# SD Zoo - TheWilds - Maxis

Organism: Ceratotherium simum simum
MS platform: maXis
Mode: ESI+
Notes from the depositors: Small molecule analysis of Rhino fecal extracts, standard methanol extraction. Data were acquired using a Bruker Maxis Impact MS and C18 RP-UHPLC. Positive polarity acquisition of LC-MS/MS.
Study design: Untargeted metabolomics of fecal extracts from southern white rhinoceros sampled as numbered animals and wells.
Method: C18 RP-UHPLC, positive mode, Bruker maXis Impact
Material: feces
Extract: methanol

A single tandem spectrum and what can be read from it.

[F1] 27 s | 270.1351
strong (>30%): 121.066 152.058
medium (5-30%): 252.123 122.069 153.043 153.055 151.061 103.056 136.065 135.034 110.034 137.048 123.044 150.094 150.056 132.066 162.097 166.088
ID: Assigned ions: 252.123 C13H18NO4+, 152.058 C4H10NO5+, 121.066 C8H9O+. Best ion formula, uncertain: C13H20NO5+.
